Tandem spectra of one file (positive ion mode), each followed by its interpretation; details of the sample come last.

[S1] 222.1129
mz 222.1131 abund 28 <precursor>
mz 178.1212 abund 14
mz 163.0392 abund 17 <C9H7O3+ (loss of C3H9N)>
mz 135.0439 abund 73 <C8H7O2+ (loss of C4H9NO)>
mz 120.0801 abund 6 <C8H10N+>
mz 119.0498 abund 100 <C8H7O+>
mz 118.0423 abund 41
mz 107.0498 abund 22 <C7H7O+>
mz 91.0528 abund 55
mz 90.0462 abund 6
mz 59.0734 abund 25
mz 58.0651 abund 95 <C3H8N+>
What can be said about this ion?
Ion formula C12H16NO3+; adduct and structure open. Elutes at 4.7 min. Collision energy 20.

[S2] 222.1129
mz 222.1101 abund 17 <precursor>
mz 194.1141 abund 6
mz 178.1216 abund 25 <C11H16NO+ (loss of CO2)>
mz 163.0387 abund 41 <C9H7O3+ (loss of C3H9N)>
mz 135.0445 abund 61 <C8H7O2+ (loss of C4H9NO)>
mz 134.0961 abund 3
mz 119.0496 abund 100 <C8H7O+>
mz 118.0401 abund 45
mz 107.0497 abund 16 <C7H7O+>
mz 91.0541 abund 61 <C7H7+>
mz 90.0461 abund 10
mz 77.0407 abund 7
mz 59.0731 abund 22
mz 58.0658 abund 93 <C3H8N+>
Which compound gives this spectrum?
Ion formula C12H16NO3+; adduct and structure open. Elutes at 4.8 min. Collision energy 20.

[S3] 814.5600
mz 814.5558 abund 100 <precursor>
mz 796.5395 abund 5
mz 780.5576 abund 7
mz 755.4829 abund 19 <C39H73NaO10P+ (loss of C3H9N)>
mz 726.4664 abund 11 <C37H70NNaO9P+ (loss of C5H12O)>
mz 631.4897 abund 9 <C37H68NaO6+>
mz 617.5127 abund 2
mz 572.3288 abund 3
mz 532.2990 abund 3 <C24H48NNaO8P+>
mz 529.3820 abund 6
mz 502.8770 abund 3
mz 343.1289 abund 5
mz 318.1038 abund 2
mz 291.1965 abund 3
mz 219.1357 abund 4 <C12H20NaO2+>
mz 184.0737 abund 36
mz 97.1003 abund 3 <C7H13+>
mz 59.0612 abund 6
Identity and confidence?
Ion formula C42H82NNaO10P+; adduct and structure open. Likely class: Glycerophospholipids. This ion alone may not settle the call. Elutes at 4.9 min. Collision energy 20.

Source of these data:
Organism listed for the study: Mesocricetus auratus
Mass spectrometer: Agilent 6545 QTOF
Study design: Untargeted lipidomics of Syrian hamster brain across hibernation stages: torpor, arousal and euthermic control. The study uses iterative MS/MS to annotate brain lipids and re-identify a methylated lysophosphatidic acid that increases in torpor.
Run details: chromatography: Reversed phase; Agilent InfinityLab Poroshell 120 EC-C18 (100 x 3mm,2.7um); material: Brain
Project: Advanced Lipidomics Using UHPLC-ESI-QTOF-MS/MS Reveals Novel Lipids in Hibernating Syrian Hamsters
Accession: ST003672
